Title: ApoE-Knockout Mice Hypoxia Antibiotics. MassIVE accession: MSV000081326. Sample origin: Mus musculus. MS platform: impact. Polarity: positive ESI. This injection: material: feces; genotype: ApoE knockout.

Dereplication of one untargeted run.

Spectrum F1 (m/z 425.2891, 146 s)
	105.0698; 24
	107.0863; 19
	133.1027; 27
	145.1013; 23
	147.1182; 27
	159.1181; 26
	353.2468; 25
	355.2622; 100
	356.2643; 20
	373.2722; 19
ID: Level 3: related to the [M+H]+ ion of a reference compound, CC(CCC(=O)O)C1CCC2C3C(O)CC4CC(=O)CCC4(C)C3CCC12C, with +H2O2 (+34.0055 Da). (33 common, 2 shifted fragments) So [M+H]+ of C24H40O6. Likely change: two hydroxyls across a double bond. The formula is firmer than the structure.
Peak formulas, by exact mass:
  353.2468 = C24H33O2+
  159.1181 = C12H15+
  145.1013 = C11H13+
  107.0863 = C8H11+
  105.0698 = C8H9+

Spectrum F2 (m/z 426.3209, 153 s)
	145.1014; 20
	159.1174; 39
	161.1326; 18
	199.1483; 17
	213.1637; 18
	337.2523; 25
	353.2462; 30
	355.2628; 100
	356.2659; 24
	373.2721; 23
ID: Composition C24H44NO5+; not identified further. Likely class: Steroids and steroid derivatives.
Peak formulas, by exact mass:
  373.2721 = C24H37O3+
  355.2628 = C24H35O2+
  337.2523 = C24H33O+
  213.1637 = C16H21+
  199.1483 = C15H19+
  161.1326 = C12H17+
  159.1174 = C12H15+
  145.1014 = C11H13+

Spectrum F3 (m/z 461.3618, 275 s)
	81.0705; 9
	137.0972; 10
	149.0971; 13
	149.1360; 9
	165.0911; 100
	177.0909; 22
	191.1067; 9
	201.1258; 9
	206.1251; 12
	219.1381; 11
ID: C29H49O4+; most likely C29H48O4 as [M+H]+. No structure assigned.
Peak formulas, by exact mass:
  219.1381 = C14H19O2+
  191.1067 = C12H15O2+
  177.0909 = C11H13O2+
  165.0911 = C10H13O2+
  149.0971 = C10H13O+
  137.0972 = C9H13O+
  81.0705 = C6H9+
Ranked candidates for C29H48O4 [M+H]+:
  0.30 13'-carboxy-alpha-tocopherol, Cc1c(C)c2c(c(C)c1O)CCC(C)(CCCC(C)CCCC(C)CCCC(C)C(=O)O)O2
  0.04 Cc1c(C)c2c(c(C)c1O)CCC(C)(CCCC(C)CCCC(CCCC(C)C)C(=O)O)O2 (in silico)
  0.03 Cc1c(C)c2c(c(C)c1O)CCC(CCCC(C)CCCC(C)CCCC(C)C)(C(=O)O)O2 (in silico)
  0.63 other

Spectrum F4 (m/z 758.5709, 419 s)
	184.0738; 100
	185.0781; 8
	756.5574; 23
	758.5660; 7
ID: Lipid PC 34:2 (C42H80NO8P, [M+H]+); chains and positions are not fixed.
Peak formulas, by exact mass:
  758.5660 = precursor
  184.0738 = C5H15NO4P+
